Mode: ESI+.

MsmsSpectrum(id=1, precursor_mz=269.2475, charge_state="1+", mzs=[55.055, 57.071, 67.055, 69.071, 71.086, 81.071, 83.086, 87.045, 93.070, 95.086, 97.065, 97.102, 107.086, 109.102, 121.102, 135.117, 251.237, 269.248], intensities=[29, 41, 45, 55, 28, 77, 45, 51, 41, 100, 26, 42, 32, 50, 75, 59, 32, 99], label=["C4H7+", "C4H9+", "C5H7+", "C5H9+", "C5H11+ (C12H22O2 lost)", "C6H9+ (C11H24O2 lost)", "C6H11+ (C11H22O2 lost)", "", "C7H9+ (C10H24O2 lost)", "C7H11+ (C10H22O2 lost)", "C6H9O+ (C11H24O lost)", "C7H13+ (C10H20O2 lost)", "C8H11+ (C9H22O2 lost)", "C8H13+ (C9H20O2 lost)", "C9H13+ (C8H20O2 lost)", "C10H15+ (C7H18O2 lost)", "C17H31O+ (H2O lost)", "C17H33O2+ (precursor)"])
ID: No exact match. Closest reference: FA 16:1 ([M+H]+ 255.2319), shifted by +14.0157 (+CH2). So [M+H]+ of C17H32O2. Suggests one more CH2 (methylated form or homolog). The scaffold is a hypothesis. Eluted at 5.2 min.

MsmsSpectrum(id=2, precursor_mz=309.2422, charge_state="1+", mzs=[55.055, 67.055, 69.071, 79.055, 81.071, 83.086, 91.055, 93.070, 95.086, 97.065, 97.102, 105.070, 107.086, 109.102, 119.086, 121.102, 135.117, 149.133], intensities=[20, 86, 22, 49, 92, 19, 19, 62, 100, 8, 8, 9, 35, 35, 10, 33, 25, 11], label=["C4H7+", "C5H7+", "C5H9+", "C6H7+", "C6H9+", "C6H11+", "C7H7+", "C7H9+", "C7H11+", "C6H9O+", "C7H13+", "C8H9+", "C8H11+", "C8H13+", "C9H11+ (C10H22O3 lost)", "C9H13+ (C10H20O3 lost)", "C10H15+ (C9H18O3 lost)", "C11H17+ (C8H16O3 lost)"])
ID: Ion formula C19H33O3+; adduct and structure open. Estimated probability 1.00. Eluted at 5.1 min.
Possible structures for C19H34O4 [M+H-H2O]+ (probability): Avocadyne Acetate, C#CCCCCCCCCCCCC(O)CC(O)COC(C)=O, p=0.11; not listed, p=0.89

MsmsSpectrum(id=3, precursor_mz=277.1799, charge_state="1+", mzs=[67.055, 69.071, 79.055, 81.071, 93.070, 95.086, 107.086, 111.044, 119.086, 121.102, 133.101, 135.117, 137.060, 147.117, 149.133, 160.076, 170.060, 231.175], intensities=[28, 18, 19, 42, 28, 38, 28, 15, 18, 35, 16, 22, 100, 17, 18, 19, 18, 16], label=["C5H7+", "C5H9+", "C6H7+ (C11H18O3 lost)", "C6H9+ (C11H16O3 lost)", "C7H9+ (C10H16O3 lost)", "C7H11+ (C10H14O3 lost)", "C8H11+ (C9H14O3 lost)", "C6H7O2+ (C11H18O lost)", "C9H11+ (C8H14O3 lost)", "C9H13+ (C8H12O3 lost)", "C10H13+ (C7H12O3 lost)", "C10H15+ (C7H10O3 lost)", "C8H9O2+ (C9H16O lost)", "C11H15+ (C6H10O3 lost)", "C11H17+ (C6H8O3 lost)", "", "", "C16H23O+ (CH2O2 lost)"])
ID: Ion formula C17H25O3+; adduct and structure open. Estimated probability 0.99. Eluted at 4.9 min.

MsmsSpectrum(id=4, precursor_mz=399.2858, charge_state="1+", mzs=[81.071, 83.086, 93.070, 95.086, 107.086, 109.102, 116.035, 121.102, 133.101, 135.117, 145.061, 147.117, 161.133, 187.072, 189.164, 381.275, 381.316, 399.287], intensities=[6, 3, 4, 6, 3, 6, 18, 3, 3, 5, 100, 3, 5, 3, 3, 10, 3, 9], label=["C6H9+", "", "", "C7H11+", "", "C8H13+", "C4H6NO3+", "", "", "C10H15+", "C5H9N2O3+", "", "C12H17+", "", "", "C21H37N2O4+ (H2O lost)", "", "C21H39N2O5+ (precursor)"])
ID: Ion formula C21H39N2O5+; adduct and structure open. Estimated probability 0.92. Eluted at 5.1 min.

MsmsSpectrum(id=5, precursor_mz=447.3100, charge_state="1+", mzs=[51.018, 81.071, 95.086, 121.101, 135.117, 146.955, 147.117, 149.097, 153.819, 159.118, 161.132, 189.127, 255.211, 273.222, 309.295, 311.241, 383.035, 429.300], intensities=[4, 5, 7, 8, 7, 4, 9, 8, 5, 10, 42, 7, 38, 100, 7, 5, 5, 6], label=["", "C6H9+", "C7H11+", "C9H13+", "C10H15+", "", "C11H15+", "C10H13O+", "", "C12H15+", "C12H17+", "C13H17O+", "C19H27+ (C8H16O5 lost)", "C19H29O+ (C8H14O4 lost)", "", "", "", "C27H41O4+ (H2O lost)"])
ID: Ion formula C27H43O5+; adduct and structure open. Estimated probability 1.00. Eluted at 5.4 min.

MsmsSpectrum(id=6, precursor_mz=203.1796, charge_state="1+", mzs=[81.071, 91.055, 93.071, 95.086, 105.070, 107.086, 109.102, 111.968, 119.086, 121.102, 129.979, 133.102, 147.044, 147.117, 161.133, 175.148, 188.120, 203.179], intensities=[11, 17, 12, 21, 27, 22, 17, 10, 29, 16, 8, 31, 16, 44, 16, 9, 9, 100], label=["C6H9+ (C9H14 lost)", "C7H7+ (C8H16 lost)", "C7H9+ (C8H14 lost)", "C7H11+ (C8H12 lost)", "C8H9+ (C7H14 lost)", "C8H11+ (C7H12 lost)", "C8H13+ (C7H10 lost)", "", "C9H11+ (C6H12 lost)", "C9H13+ (C6H10 lost)", "", "C10H13+ (C5H10 lost)", "", "C11H15+ (C4H8 lost)", "C12H17+ (C3H6 lost)", "C13H19+ (C2H4 lost)", "", "C15H23+ (precursor)"])
ID: Ion formula C15H23+; adduct and structure open. Estimated probability 1.00. Eluted at 5.3 min.

MsmsSpectrum(id=7, precursor_mz=457.3312, charge_state="1+", mzs=[69.071, 81.070, 95.086, 107.086, 109.101, 119.086, 121.102, 135.116, 137.096, 137.132, 149.096, 165.091, 177.091, 191.107, 203.106, 205.123, 439.321, 457.330], intensities=[8, 12, 15, 9, 11, 6, 9, 6, 6, 5, 12, 100, 8, 8, 17, 20, 13, 10], label=["C5H9+", "C6H9+", "C7H11+", "C8H11+", "C8H13+", "C9H11+", "C9H13+", "C10H15+", "C9H13O+", "C10H17+", "C10H13O+", "C10H13O2+", "C11H13O2+", "C12H15O2+", "C13H15O2+", "C13H17O2+", "C29H43O3+ (H2O lost)", "C29H45O4+ (precursor)"])
ID: Ion formula C29H45O4+; adduct and structure open. Likely class: Prenol lipids. Estimated probability 1.00. Eluted at 5.3 min.

MsmsSpectrum(id=8, precursor_mz=189.1637, charge_state="1+", mzs=[81.070, 91.055, 93.070, 95.086, 105.070, 107.086, 109.102, 119.086, 121.101, 133.101, 147.117, 148.087, 161.132, 189.164], intensities=[13, 4, 9, 21, 11, 14, 4, 26, 5, 29, 23, 6, 9, 100], label=["C6H9+ (C8H12 lost)", "C7H7+ (C7H14 lost)", "C7H9+ (C7H12 lost)", "C7H11+ (C7H10 lost)", "C8H9+ (C6H12 lost)", "C8H11+ (C6H10 lost)", "C8H13+ (C6H8 lost)", "C9H11+ (C5H10 lost)", "C9H13+ (C5H8 lost)", "C10H13+ (C4H8 lost)", "C11H15+ (C3H6 lost)", "", "C12H17+ (C2H4 lost)", "C14H21+ (precursor)"])
ID: Ion formula C14H21+; adduct and structure open. Estimated probability 1.00. Eluted at 5.0 min.

MsmsSpectrum(id=9, precursor_mz=249.2213, charge_state="1+", mzs=[67.055, 69.071, 79.055, 81.071, 83.086, 91.055, 93.070, 95.086, 97.102, 107.086, 109.102, 121.102, 123.117, 133.101, 135.117, 149.133, 231.211, 249.221], intensities=[33, 11, 11, 52, 12, 8, 18, 62, 7, 18, 33, 22, 12, 7, 35, 21, 13, 100], label=["C5H7+ (C12H22O lost)", "C5H9+ (C12H20O lost)", "C6H7+ (C11H22O lost)", "C6H9+ (C11H20O lost)", "C6H11+ (C11H18O lost)", "C7H7+ (C10H22O lost)", "C7H9+ (C10H20O lost)", "C7H11+ (C10H18O lost)", "C7H13+ (C10H16O lost)", "C8H11+ (C9H18O lost)", "C8H13+ (C9H16O lost)", "C9H13+ (C8H16O lost)", "C9H15+ (C8H14O lost)", "C10H13+ (C7H16O lost)", "C10H15+ (C7H14O lost)", "C11H17+ (C6H12O lost)", "", "C17H29O+ (precursor)"])
ID: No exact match. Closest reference: FA 18:2 ([M+H-H2O]+ 263.2369), shifted by -14.0157 (-CH2). That gives C17H29O+. Eluted at 5.1 min.

MsmsSpectrum(id=10, precursor_mz=408.3106, charge_state="1+", mzs=[107.086, 121.101, 133.101, 135.117, 145.101, 159.117, 185.133, 199.148, 211.148, 213.164, 227.179, 229.159, 285.222, 319.242, 337.253, 355.263, 373.274, 408.312], intensities=[4, 2, 3, 3, 3, 5, 2, 3, 4, 8, 4, 3, 4, 10, 48, 100, 35, 7], label=["", "", "", "", "", "C12H15+", "", "", "", "C16H21+ (C8H21NO4 lost)", "", "", "", "C24H31+ (H11NO4 lost)", "C24H33O+ (H9NO3 lost)", "C24H35O2+ (2 H2O + NH3 lost)", "C24H37O3+ (H2O + NH3 lost)", "C24H42NO4+ (precursor)"])
ID: Ion formula C24H42NO4+; adduct and structure open. Likely class: Steroids and steroid derivatives. Estimated probability 1.00. Eluted at 4.9 min.

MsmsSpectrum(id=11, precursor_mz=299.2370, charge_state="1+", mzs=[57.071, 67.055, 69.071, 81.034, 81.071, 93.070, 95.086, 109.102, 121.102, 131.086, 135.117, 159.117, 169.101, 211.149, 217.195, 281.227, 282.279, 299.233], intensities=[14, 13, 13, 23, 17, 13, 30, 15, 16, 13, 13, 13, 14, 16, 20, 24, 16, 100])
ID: Unassigned. Eluted at 5.1 min.

MsmsSpectrum(id=12, precursor_mz=385.3423, charge_state="1+", mzs=[84.081, 129.103, 130.086, 147.113, 322.311, 385.343], intensities=[100, 3, 13, 6, 9, 21], label=["C5H10N+", "", "C6H12NO2+", "C6H15N2O2+", "C21H40NO+ (CH5NO2 lost)", "C22H45N2O3+ (precursor)"])
ID: Likely formula C22H44N2O3 ([M+H]+, ion C22H45N2O3+). Likely class: Carboxylic acids and derivatives. Estimated probability 0.98. Eluted at 5.1 min.
Possible structures for C22H44N2O3 [M+H]+ (probability): 2-amino-6-(hexadecanoylamino)hexanoic acid, CCCCCCCCCCCCCCCC(=O)NCCCCC(N)C(=O)O, p=0.18; Lys-C16:0, CCCCCCCCCCCCCCCC(=O)NC(CCCCN)C(=O)O, p=0.12; not listed, p=0.70

MsmsSpectrum(id=13, precursor_mz=340.1906, charge_state="1+", mzs=[54.016, 69.071, 84.081, 85.089, 112.076, 123.870, 131.049, 138.091, 142.822, 161.060, 164.107, 179.131, 227.107, 340.191], intensities=[4, 11, 15, 5, 96, 5, 55, 14, 6, 46, 10, 57, 7, 100], label=["", "C5H9+", "C5H10N+", "", "C6H10NO+", "", "C9H7O+", "C8H12NO+", "", "C10H9O2+ (C11H17NO lost)", "C10H14NO+ (C11H12O2 lost)", "C11H17NO+•", "C15H15O2+ (C6H11NO lost)", "C21H26NO3+ (precursor)"])
ID: Ion formula C21H26NO3+; adduct and structure open. Estimated probability 0.99. Eluted at 5.3 min.

MsmsSpectrum(id=14, precursor_mz=221.1533, charge_state="1+", mzs=[67.055, 81.071, 93.070, 95.086, 105.071, 107.086, 119.086, 121.102, 133.102, 147.117, 159.117, 161.133, 165.092, 175.149, 185.133, 203.143, 203.179, 221.154], intensities=[12, 22, 17, 14, 22, 40, 27, 12, 20, 9, 15, 100, 11, 28, 25, 41, 12, 82], label=["C5H7+ (C9H14O2 lost)", "C6H9+ (C8H12O2 lost)", "C7H9+ (C7H12O2 lost)", "C7H11+ (C7H10O2 lost)", "C8H9+ (C6H12O2 lost)", "C8H11+ (C6H10O2 lost)", "C9H11+ (C5H10O2 lost)", "C9H13+ (C5H8O2 lost)", "C10H13+ (C4H8O2 lost)", "C11H15+ (C3H6O2 lost)", "C12H15+ (C2H6O2 lost)", "C12H17+ (C2H4O2 lost)", "C10H13O2+ (C4H8 lost)", "C13H19+ (CH2O2 lost)", "C14H17+ (2 H2O lost)", "C14H19O+ (H2O lost)", "", "C14H21O2+ (precursor)"])
ID: Ion formula C14H21O2+; adduct and structure open. Estimated probability 1.00. Eluted at 4.9 min.

MsmsSpectrum(id=15, precursor_mz=350.2689, charge_state="1+", mzs=[57.071, 71.086, 84.896, 95.086, 107.050, 133.065, 150.092, 151.076, 168.102, 332.258, 350.271], intensities=[5, 5, 4, 4, 100, 23, 4, 4, 60, 10, 14], label=["C4H9+", "C5H11+", "", "", "C7H7O+", "C9H9O+", "C9H12NO+", "", "C9H14NO2+ (C12H22O lost)", "", "C21H36NO3+ (precursor)"])
ID: Likely formula C21H35NO3 ([M+H]+, ion C21H36NO3+). Estimated probability 0.99. Eluted at 5.0 min.
Possible structures for C21H35NO3 [M+H]+ (probability): CCCCCCCCCCCC(=O)NC(CO)Cc1ccc(O)cc1 (in silico), p=0.23; not listed, p=0.77

MsmsSpectrum(id=16, precursor_mz=397.3103, charge_state="1+", mzs=[81.071, 95.086, 97.102, 105.071, 107.086, 119.086, 121.102, 133.101, 145.102, 147.117, 157.102, 159.117, 161.133, 173.133, 213.164, 255.211, 379.315, 397.310], intensities=[7, 11, 7, 10, 8, 7, 7, 8, 13, 9, 7, 17, 8, 9, 12, 8, 7, 100], label=["C6H9+", "C7H11+", "C7H13+", "C8H9+", "C8H11+", "C9H11+", "C9H13+", "C10H13+", "C11H13+", "C11H15+", "C12H13+", "C12H15+", "C12H17+", "C13H17+", "C16H21+ (C11H20O2 lost)", "C19H27+ (C8H14O2 lost)", "", "C27H41O2+ (precursor)"])
ID: Ion formula C27H41O2+; adduct and structure open. Estimated probability 1.00. Eluted at 4.9 min.

MsmsSpectrum(id=17, precursor_mz=215.1793, charge_state="1+", mzs=[81.071, 93.070, 95.086, 105.070, 107.086, 109.101, 117.070, 119.086, 121.101, 131.086, 133.101, 135.117, 145.101, 147.117, 159.117, 173.133, 187.148, 215.180], intensities=[4, 5, 8, 8, 7, 4, 3, 11, 7, 5, 15, 3, 10, 4, 13, 7, 5, 100], label=["C6H9+ (C10H14 lost)", "C7H9+ (C9H14 lost)", "C7H11+ (C9H12 lost)", "C8H9+ (C8H14 lost)", "C8H11+ (C8H12 lost)", "C8H13+ (C8H10 lost)", "C9H9+ (C7H14 lost)", "C9H11+ (C7H12 lost)", "C9H13+ (C7H10 lost)", "C10H11+ (C6H12 lost)", "C10H13+ (C6H10 lost)", "C10H15+ (C6H8 lost)", "C11H13+ (C5H10 lost)", "C11H15+ (C5H8 lost)", "C12H15+ (C4H8 lost)", "C13H17+ (C3H6 lost)", "C14H19+ (C2H4 lost)", "C16H23+ (precursor)"])
ID: Ion formula C16H23+; adduct and structure open. Estimated probability 1.00. Eluted at 4.9 min.

MsmsSpectrum(id=18, precursor_mz=365.3197, charge_state="1+", mzs=[69.071, 81.071, 95.086, 105.070, 107.086, 109.102, 121.102, 133.101, 135.117, 145.102, 149.133, 159.117, 163.148, 187.148, 215.180, 255.211, 283.241, 365.320], intensities=[6, 17, 16, 8, 9, 14, 8, 6, 8, 7, 7, 7, 7, 7, 7, 15, 7, 100], label=["C5H9+", "C6H9+", "C7H11+", "C8H9+", "C8H11+", "C8H13+", "C9H13+", "C10H13+", "C10H15+", "C11H13+", "C11H17+", "C12H15+", "C12H19+", "C14H19+ (C13H22 lost)", "C16H23+ (C11H18 lost)", "C19H27+ (C8H14 lost)", "", "C27H41+ (precursor)"])
ID: Ion formula C27H41+; adduct and structure open. Likely class: Steroids and steroid derivatives. Estimated probability 0.99. Eluted at 5.0 min.

MsmsSpectrum(id=19, precursor_mz=189.1274, charge_state="1+", mzs=[81.071, 91.055, 95.086, 105.071, 107.086, 119.086, 121.102, 133.102, 147.081, 147.117, 148.087, 156.093, 159.081, 161.132, 171.117, 172.087, 174.104, 189.128], intensities=[2, 1, 3, 2, 3, 4, 3, 6, 2, 6, 1, 1, 1, 3, 2, 1, 16, 100], label=["C6H9+ (C7H8O lost)", "C7H7+ (C6H10O lost)", "C7H11+ (C6H6O lost)", "C8H9+ (C5H8O lost)", "C8H11+ (C5H6O lost)", "C9H11+ (C4H6O lost)", "C9H13+ (C4H4O lost)", "C10H13+ (C3H4O lost)", "C10H11O+ (C3H6 lost)", "C11H15+ (C2H2O lost)", "", "", "C11H11O+ (C2H6 lost)", "C12H17+ (CO lost)", "C13H15+ (H2O lost)", "", "C12H14O+•", "C13H17O+ (precursor)"])
ID: Ion formula C13H17O+; adduct and structure open. Estimated probability 0.99. Eluted at 5.2 min.

MsmsSpectrum(id=20, precursor_mz=417.2963, charge_state="1+", mzs=[60.045, 69.071, 81.071, 83.086, 97.102, 106.050, 109.102, 116.035, 121.102, 135.117, 145.061, 237.222, 255.210, 266.248, 284.259, 312.254, 381.275, 399.284], intensities=[11, 6, 9, 9, 8, 32, 6, 16, 7, 7, 100, 18, 7, 9, 10, 24, 8, 25], label=["C2H6NO+", "C5H9+", "C6H9+", "C6H11+", "C7H13+", "C3H8NO3+", "C8H13+", "C4H6NO3+", "C9H13+", "C10H15+", "C5H9N2O3+", "C16H29O+ (C5H12N2O5 lost)", "C19H27+ (C2H14N2O6 lost)", "C17H32NO+ (C4H9NO5 lost)", "C17H34NO2+ (C4H7NO4 lost)", "C18H34NO3+ (C3H7NO3 lost)", "C21H37N2O4+ (2 H2O lost)", ""])
ID: Likely formula C21H40N2O6 ([M+H]+, ion C21H41N2O6+). Estimated probability 0.96. Eluted at 5.0 min.
Possible structures for C21H40N2O6 [M+H]+ (probability): CCCCCCCCCCCCCC(O)CC(=O)NCC(=O)NC(CO)C(=O)O (in silico), p=0.15; CC(C)CCCCCCCCCCC(O)CC(=O)NCC(=O)NC(CO)C(=O)O (in silico), p=0.06; not listed, p=0.79

MsmsSpectrum(id=21, precursor_mz=455.2772, charge_state="1+", mzs=[57.034, 69.071, 81.070, 83.086, 95.086, 97.102, 98.985, 107.086, 109.102, 119.086, 155.011, 173.021, 189.164, 191.180, 201.164, 203.180, 219.175, 229.047], intensities=[6, 7, 5, 9, 10, 7, 42, 5, 7, 5, 100, 14, 6, 9, 5, 7, 5, 14], label=["C3H5O+", "C5H9+", "C6H9+", "C6H11+", "C7H11+", "C7H13+", "H4O4P+", "C8H11+", "C8H13+", "C9H11+", "C3H8O5P+", "C3H10O6P+", "C14H21+", "C14H23+", "C15H21+", "C15H23+", "C15H23O+", "C6H14O7P+"])
ID: Likely formula C21H43O8P ([M+H]+, ion C21H44O8P+). Likely class: Glycerophospholipids. Estimated probability 0.94. Eluted at 5.2 min.

MsmsSpectrum(id=22, precursor_mz=383.3306, charge_state="1+", mzs=[81.071, 95.086, 107.086, 109.102, 121.102, 133.102, 135.117, 145.101, 147.117, 149.133, 159.117, 161.133, 175.148, 201.164, 203.179, 215.179, 365.322, 383.331], intensities=[26, 28, 18, 33, 18, 12, 20, 17, 16, 12, 14, 23, 17, 21, 16, 20, 25, 100], label=["C6H9+", "C7H11+", "C8H11+", "C8H13+", "C9H13+", "C10H13+", "C10H15+", "C11H13+", "C11H15+", "C11H17+", "C12H15+", "C12H17+", "C13H19+", "C15H21+ (C12H22O lost)", "C15H23+ (C12H20O lost)", "C16H23+ (C11H20O lost)", "C27H41+ (H2O lost)", "C27H43O+ (precursor)"])
ID: Ion formula C27H43O+; adduct and structure open. Likely class: Steroids and steroid derivatives. Estimated probability 1.00. Eluted at 4.9 min.

MsmsSpectrum(id=23, precursor_mz=301.2525, charge_state="1+", mzs=[67.055, 81.034, 81.071, 93.071, 95.086, 105.070, 107.086, 109.102, 119.086, 121.102, 123.117, 131.086, 133.101, 137.133, 145.101, 147.117, 283.242, 301.253], intensities=[73, 39, 92, 20, 92, 14, 14, 36, 21, 23, 26, 22, 23, 19, 17, 15, 26, 100], label=["C5H7+", "C5H5O+", "C6H9+", "C7H9+", "C7H11+", "C8H9+ (C13H24O lost)", "C8H11+ (C13H22O lost)", "C8H13+ (C13H20O lost)", "C9H11+ (C12H22O lost)", "C9H13+ (C12H20O lost)", "C9H15+ (C12H18O lost)", "C10H11+ (C11H22O lost)", "C10H13+ (C11H20O lost)", "C10H17+ (C11H16O lost)", "C11H13+ (C10H20O lost)", "C11H15+ (C10H18O lost)", "C21H31+ (H2O lost)", "C21H33O+ (precursor)"])
ID: Ion formula C21H33O+; adduct and structure open. Estimated probability 0.99. Eluted at 5.4 min.

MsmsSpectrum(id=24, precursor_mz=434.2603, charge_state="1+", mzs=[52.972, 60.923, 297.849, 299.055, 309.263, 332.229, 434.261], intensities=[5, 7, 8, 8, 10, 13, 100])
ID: No confident match or formula. Eluted at 5.3 min.

MsmsSpectrum(id=25, precursor_mz=231.2107, charge_state="1+", mzs=[67.055, 79.055, 81.071, 91.055, 93.070, 95.086, 105.070, 107.086, 109.102, 121.102, 123.117, 133.102, 135.117, 147.117, 149.133, 161.133, 175.148, 231.211], intensities=[15, 13, 19, 6, 20, 23, 6, 20, 14, 43, 7, 11, 60, 13, 42, 12, 13, 100], label=["C5H7+ (C12H20 lost)", "C6H7+ (C11H20 lost)", "C6H9+ (C11H18 lost)", "C7H7+ (C10H20 lost)", "C7H9+ (C10H18 lost)", "C7H11+ (C10H16 lost)", "C8H9+ (C9H18 lost)", "C8H11+ (C9H16 lost)", "C8H13+ (C9H14 lost)", "C9H13+ (C8H14 lost)", "C9H15+ (C8H12 lost)", "C10H13+ (C7H14 lost)", "C10H15+ (C7H12 lost)", "C11H15+ (C6H12 lost)", "C11H17+ (C6H10 lost)", "C12H17+ (C5H10 lost)", "C13H19+ (C4H8 lost)", "C17H27+ (precursor)"])
ID: Ion formula C17H27+; adduct and structure open. Estimated probability 1.00. Eluted at 5.2 min.
Possible structures for C17H28O [M+H-H2O]+ (probability): OC1(C2CCC3CCCCC3C2)C2CCCCC21, p=0.11; 8-(cyclohepten-1-yl)spiro[4.5]decan-8-ol, OC1(C2=CCCCCC2)CCC2(CCCC2)CC1, p=0.05; di(cycloocten-1-yl)methanol, OC(C1=CCCCCCC1)C1=CCCCCCC1, p=0.04; not listed, p=0.80

MsmsSpectrum(id=26, precursor_mz=411.3618, charge_state="1+", mzs=[66.956, 69.071, 81.070, 83.086, 84.081, 95.086, 97.102, 107.086, 109.102, 111.117, 149.096, 159.117, 175.112, 189.127, 201.127, 203.143, 215.144, 411.363], intensities=[5, 15, 11, 11, 8, 11, 7, 5, 6, 5, 96, 5, 80, 100, 9, 32, 6, 38], label=["", "C5H9+", "C6H9+", "C6H11+", "", "C7H11+", "C7H13+", "C8H11+", "C8H13+", "C8H15+", "C10H13O+", "C12H15+", "C12H15O+", "C13H17O+", "C14H17O+", "C14H19O+", "C15H19O+ (C14H28 lost)", "C29H47O+ (precursor)"])
ID: Ion formula C29H47O+; adduct and structure open. Estimated probability 0.99. Eluted at 5.4 min.

MsmsSpectrum(id=27, precursor_mz=468.3685, charge_state="1+", mzs=[83.086, 93.071, 97.102, 133.101, 145.101, 187.149, 213.164, 227.178, 296.257, 356.742, 374.005, 397.310, 415.320], intensities=[3, 4, 3, 5, 8, 5, 11, 6, 5, 5, 4, 100, 41], label=["", "C7H9+", "", "C10H13+", "C11H13+", "C14H19+", "C16H21+", "", "", "", "", "C27H41O2+ (H9NO3 lost)", "C27H43O3+ (2 H2O + NH3 lost)"])
ID: Ion formula C27H50NO5+; adduct and structure open. Likely class: Steroids and steroid derivatives. Estimated probability 1.00. Eluted at 4.9 min.

MsmsSpectrum(id=28, precursor_mz=233.2264, charge_state="1+", mzs=[67.055, 69.071, 79.055, 81.071, 83.086, 93.070, 95.086, 107.086, 109.102, 121.101, 123.117, 135.117, 137.133, 149.133, 151.148, 163.148, 177.164, 233.227], intensities=[26, 9, 20, 42, 6, 34, 40, 29, 15, 100, 9, 65, 8, 22, 6, 7, 5, 94], label=["C5H7+ (C12H22 lost)", "C5H9+ (C12H20 lost)", "C6H7+ (C11H22 lost)", "C6H9+ (C11H20 lost)", "C6H11+ (C11H18 lost)", "C7H9+ (C10H20 lost)", "C7H11+ (C10H18 lost)", "C8H11+ (C9H18 lost)", "C8H13+ (C9H16 lost)", "C9H13+ (C8H16 lost)", "C9H15+ (C8H14 lost)", "C10H15+ (C7H14 lost)", "C10H17+ (C7H12 lost)", "C11H17+ (C6H12 lost)", "C11H19+ (C6H10 lost)", "C12H19+ (C5H10 lost)", "C13H21+ (C4H8 lost)", "C17H29+ (precursor)"])
ID: Ion formula C17H29+; adduct and structure open. Estimated probability 1.00. Eluted at 5.2 min.

MsmsSpectrum(id=29, precursor_mz=283.2416, charge_state="1+", mzs=[67.055, 81.071, 93.070, 131.086, 133.102, 143.086, 145.102, 157.101, 159.117, 171.117, 173.133, 185.133, 187.149, 199.149, 201.165, 213.164, 227.180, 283.242], intensities=[7, 9, 8, 8, 6, 7, 13, 9, 7, 18, 9, 16, 11, 13, 9, 11, 7, 100], label=["C5H7+", "C6H9+", "C7H9+ (C14H22 lost)", "C10H11+ (C11H20 lost)", "C10H13+ (C11H18 lost)", "C11H11+ (C10H20 lost)", "C11H13+ (C10H18 lost)", "C12H13+ (C9H18 lost)", "C12H15+ (C9H16 lost)", "C13H15+ (C8H16 lost)", "C13H17+ (C8H14 lost)", "C14H17+ (C7H14 lost)", "C14H19+ (C7H12 lost)", "C15H19+ (C6H12 lost)", "C15H21+ (C6H10 lost)", "C16H21+ (C5H10 lost)", "C17H23+ (C4H8 lost)", "C21H31+ (precursor)"])
ID: Ion formula C21H31+; adduct and structure open. Estimated probability 0.99. Eluted at 4.9 min.

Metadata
Species: Homo sapiens
MS platform: Q Exactive
Method: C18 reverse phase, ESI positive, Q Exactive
Time: visit T2
Material: feces
Extract: methanol-water (1:1)
Treatment: anti-inflammatory diet
Clinical group: rheumatoid arthritis
Study: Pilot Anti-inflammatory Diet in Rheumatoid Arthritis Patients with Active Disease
